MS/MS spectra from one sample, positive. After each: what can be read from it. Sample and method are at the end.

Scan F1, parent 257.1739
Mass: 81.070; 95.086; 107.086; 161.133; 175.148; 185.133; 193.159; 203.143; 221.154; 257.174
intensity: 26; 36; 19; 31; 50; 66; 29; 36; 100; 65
assignment: C6H9+; C7H11+; C8H11+; C12H17+; C13H19+; C14H17+; C13H21O+; C14H19O+; C14H21O2+; C14H25O4+ precursor
Result: Composition C14H25O4+; not identified further. Estimated probability 1.00. RT = 3.6 min

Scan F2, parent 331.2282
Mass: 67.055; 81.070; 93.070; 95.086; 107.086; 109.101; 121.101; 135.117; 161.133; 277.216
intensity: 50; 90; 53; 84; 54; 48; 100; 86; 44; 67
assignment: C5H7+; C6H9+; C7H9+; C7H11+; C8H11+; C8H13+; -; C10H15+; C12H17+; C18H29O2+
Result: Composition C21H31O3+; not identified further. Estimated probability 0.99. RT = 3.6 min

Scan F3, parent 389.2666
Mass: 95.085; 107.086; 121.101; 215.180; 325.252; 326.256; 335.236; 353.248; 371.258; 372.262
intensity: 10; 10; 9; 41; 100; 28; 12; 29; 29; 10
assignment: C7H11+; C8H11+; -; C16H23+; C23H33O+; -; C24H31O+; C24H33O2+; C24H35O3+; -
Result: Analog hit: a known compound | CC(C=CC(=O)O)C1CCC2C3CCC4CC(O)CCC4(C)C3CC(O)C12C | [M+H-H2O]+ | delta +15.9949 | +O. 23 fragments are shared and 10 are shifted. That gives C24H37O4+. The formula is firmer than the structure. RT = 4.7 min

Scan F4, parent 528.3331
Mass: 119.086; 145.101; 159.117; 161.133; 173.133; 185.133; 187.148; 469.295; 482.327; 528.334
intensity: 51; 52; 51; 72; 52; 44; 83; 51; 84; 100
assignment: C9H11+; C11H13+; C12H15+; C12H17+; C13H17+; C14H17+; C14H19+; C29H41O5+; C30H44NO4+; C31H46NO6+ precursor
Result: Ion C31H46NO6+, likely [M+H]+ of C31H45NO6; structure open. Estimated probability 0.85. RT = 4.1 min

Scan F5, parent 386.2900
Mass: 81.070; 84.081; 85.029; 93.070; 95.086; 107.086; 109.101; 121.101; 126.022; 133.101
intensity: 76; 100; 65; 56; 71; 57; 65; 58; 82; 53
assignment: C6H9+; -; C4H5O2+; C7H9+; C7H11+; C8H11+; C8H13+; -; -; C10H13+
Result: Composition C21H40NO5+; not identified further. Estimated probability 0.99. RT = 5.1 min

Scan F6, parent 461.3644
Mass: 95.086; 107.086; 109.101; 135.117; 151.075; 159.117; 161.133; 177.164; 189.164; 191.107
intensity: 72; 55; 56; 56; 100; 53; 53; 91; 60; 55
assignment: C7H11+; C8H11+; C8H13+; C10H15+; C9H11O2+; C12H15+; C12H17+; C13H21+; C14H21+; C12H15O2+
Result: Ion C29H49O4+, likely [M+H]+ of C29H48O4; structure open. Estimated probability 0.77. RT = 5.1 min

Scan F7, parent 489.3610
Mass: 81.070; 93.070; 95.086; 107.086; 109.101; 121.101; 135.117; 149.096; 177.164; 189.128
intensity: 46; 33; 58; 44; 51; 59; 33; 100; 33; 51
assignment: C6H9+; C7H9+; C7H11+; C8H11+; C8H13+; -; C10H15+; C10H13O+; C13H21+; C13H17O+
Result: Composition C30H49O5+; not identified further. Estimated probability 0.99. RT = 5.1 min

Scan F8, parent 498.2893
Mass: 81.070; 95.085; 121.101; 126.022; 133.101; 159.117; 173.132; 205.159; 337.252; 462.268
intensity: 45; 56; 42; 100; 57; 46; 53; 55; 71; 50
assignment: C6H9+; C7H11+; -; C2H8NO3S+; C10H13+; C12H15+; C13H17+; C14H21O+; C24H33O+; C26H40NO4S+
Result: Composition C26H44NO6S+; not identified further. Estimated probability 0.98. RT = 4.0 min

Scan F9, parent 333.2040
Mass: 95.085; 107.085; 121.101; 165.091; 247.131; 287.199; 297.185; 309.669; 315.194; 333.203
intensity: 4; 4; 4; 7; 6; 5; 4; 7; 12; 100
assignment: C7H11+; C8H11+; -; C10H13O2+; C13H20NaO3+; C17H28NaO2+; -; -; C18H28NaO3+; C18H30NaO4+ precursor
Result: Composition C18H30NaO4+; not identified further. This ion alone may not settle the call. Estimated probability 0.94. RT = 4.6 min

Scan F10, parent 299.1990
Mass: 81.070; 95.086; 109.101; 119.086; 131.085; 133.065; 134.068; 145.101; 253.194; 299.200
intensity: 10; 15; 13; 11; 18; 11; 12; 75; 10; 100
assignment: C6H9+; C7H11+; C8H13+; C9H11+; C10H11+; C9H9O+; -; C11H13+; C19H25+; C20H27O2+ precursor
Result: Composition C20H27O2+; not identified further. Estimated probability 1.00. RT = 4.6 min.
Ranked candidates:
CC(C)(O)c1ccc2c(c1)CCC1C(C)(C(=O)O)CCCC21C as [M+H-H2O]+ 30%
C=C(C)c1ccc2c(c1)CCC1C(C)(C(=O)O)CCCC21C as [M+H]+ 13%
C=CCc1ccc2c(c1)CCC1C(C)(C(=O)O)CCCC21C as [M+H]+ 7%
C=Cc1c(C)ccc2c1CCC1C(C)(C(=O)O)CCCC21C as [M+H]+ (in silico) 4%
not listed 46%

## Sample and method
Organism or sample type: Mus musculus
Acquired on: Q Exactive
Study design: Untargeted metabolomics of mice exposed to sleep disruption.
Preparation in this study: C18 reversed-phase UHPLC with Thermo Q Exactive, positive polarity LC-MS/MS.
Strain: C57BL/6N
Treatment: sleep disruption (group not specified)
Method: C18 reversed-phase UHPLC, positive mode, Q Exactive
Project: ONR MouseStudy
Keywords: Sleep disruption
